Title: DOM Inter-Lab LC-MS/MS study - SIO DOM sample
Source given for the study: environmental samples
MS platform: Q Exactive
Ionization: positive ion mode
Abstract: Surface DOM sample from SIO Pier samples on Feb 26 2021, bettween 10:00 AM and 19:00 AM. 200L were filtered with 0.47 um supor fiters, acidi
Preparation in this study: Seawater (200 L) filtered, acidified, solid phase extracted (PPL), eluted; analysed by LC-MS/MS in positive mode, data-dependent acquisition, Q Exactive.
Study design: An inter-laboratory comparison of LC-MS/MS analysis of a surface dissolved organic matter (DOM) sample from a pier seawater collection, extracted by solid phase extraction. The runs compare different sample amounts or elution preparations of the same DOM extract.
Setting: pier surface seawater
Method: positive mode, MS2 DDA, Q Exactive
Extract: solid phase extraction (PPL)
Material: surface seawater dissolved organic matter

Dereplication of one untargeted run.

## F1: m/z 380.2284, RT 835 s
55.0546 21 C4H7+
57.0338 25 C3H5O+
59.0494 24 C3H7O+
69.0699 24 C5H9+
71.0492 24 C4H7O+
73.0649 22 C4H9O+
89.0599 42 C4H9O2+
95.0858 29 C7H11+
97.0651 100 C6H9O+
99.0444 94 C5H7O2+
101.0601 44 C5H9O2+
111.0807 27 C7H11O+
113.0599 54 C6H9O2+
115.0756 35 C6H11O2+
123.0807 43
157.0861 19 C8H13O3+
195.1227 18 C8H19O5+ loss of C9H15NO3
339.1594 36
Assignment: Likely formula C17H30O8 ([M+NH4]+, ion C17H34NO8+).

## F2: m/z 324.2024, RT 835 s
55.0545 24 C4H7+
57.0339 14 C3H5O+
59.0493 26 C3H7O+
69.0698 29 C5H9+
71.0494 12 C4H7O+
95.0858 76 C7H11+
97.0651 100 C6H9O+
99.0445 39 C5H7O2+
101.0600 52 C5H9O2+
109.1017 14 C8H13+
111.0807 25 C7H11O+
113.0599 45 C6H9O2+
115.0760 13 C6H11O2+
123.0805 43
131.0703 91 C6H11O3+ loss of C8H19NO4
137.0960 17 C9H13O+ loss of C5H17NO6
282.9881 14
306.1732 15
Assignment: Likely formula C14H26O7 ([M+NH4]+, ion C14H30NO7+).

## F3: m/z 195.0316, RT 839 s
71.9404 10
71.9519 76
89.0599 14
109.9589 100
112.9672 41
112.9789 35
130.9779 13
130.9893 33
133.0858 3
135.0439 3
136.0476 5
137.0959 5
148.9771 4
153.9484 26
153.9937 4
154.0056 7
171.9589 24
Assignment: No confident match or formula.

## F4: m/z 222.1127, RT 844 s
58.0653 32 C3H8N+ loss of C9H8O3
59.0732 4
70.9418 5
88.9525 3
91.0544 7 C7H7+ loss of C5H9NO3
111.9686 25
119.0493 33 C8H7O+ loss of C4H9NO2
129.9789 6
135.0439 8 C8H7O2+ loss of C4H9NO
139.9239 7
139.9632 27
157.9347 4
157.9738 31
163.0389 9 C9H7O3+ loss of C3H9N
178.1225 38 C11H16NO+ loss of CO2
180.9898 5
198.9780 3
222.1126 100 C12H16NO3+ (precursor)
Assignment: Composition C12H16NO3+; not identified further.

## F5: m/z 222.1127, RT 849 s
58.0653 34 C3H8N+ loss of C9H8O3
59.0732 4
70.9418 4
88.9524 2
91.0544 9 C7H7+ loss of C5H9NO3
95.9737 2
111.9686 19
118.0412 2
119.0493 37 C8H7O+ loss of C4H9NO2
129.9789 6
135.0439 11 C8H7O2+ loss of C4H9NO
139.9630 21
157.9738 22
163.0390 9 C9H7O3+ loss of C3H9N
178.1225 39 C11H16NO+ loss of CO2
180.9898 3
198.9773 2
222.1125 100 C12H16NO3+ (precursor)
Assignment: Composition C12H16NO3+; not identified further.

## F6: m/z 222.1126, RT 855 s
58.0653 31 C3H8N+ loss of C9H8O3
59.0731 4
70.9417 2
91.0544 8 C7H7+ loss of C5H9NO3
111.9686 12
118.0412 3
119.0493 33 C8H7O+ loss of C4H9NO2
129.9789 4
135.0439 8 C8H7O2+ loss of C4H9NO
139.9241 1
139.9631 17
157.9738 15
163.0390 8 C9H7O3+ loss of C3H9N
178.1225 35 C11H16NO+ loss of CO2
180.9899 2
181.1215 2
198.9782 1
222.1126 100 C12H16NO3+ (precursor)
Assignment: Composition C12H16NO3+; not identified further.

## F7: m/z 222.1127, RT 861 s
58.0653 31 C3H8N+ loss of C9H8O3
59.0731 4
70.9419 2
91.0544 9 C7H7+ loss of C5H9NO3
107.0497 1
111.9685 9
118.0415 2
119.0493 34 C8H7O+ loss of C4H9NO2
129.9788 3
135.0439 8 C8H7O2+ loss of C4H9NO
139.9632 8
157.9738 12
163.0388 9 C9H7O3+ loss of C3H9N
178.1226 37 C11H16NO+ loss of CO2
181.1224 2
198.9775 1
204.1028 1
222.1126 100 C12H16NO3+ (precursor)
Assignment: Composition C12H16NO3+; not identified further.

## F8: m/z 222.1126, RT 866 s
58.0653 33 C3H8N+ loss of C9H8O3
59.0731 3
70.9417 1
91.0544 10 C7H7+ loss of C5H9NO3
111.9685 5
118.0412 3
119.0493 37 C8H7O+ loss of C4H9NO2
129.9789 2
135.0438 11 C8H7O2+ loss of C4H9NO
139.9631 7
153.9803 1
157.9738 8
163.0388 10 C9H7O3+ loss of C3H9N
178.1225 38 C11H16NO+ loss of CO2
181.1218 1
222.1125 100 C12H16NO3+ (precursor)
Assignment: Composition C12H16NO3+; not identified further.
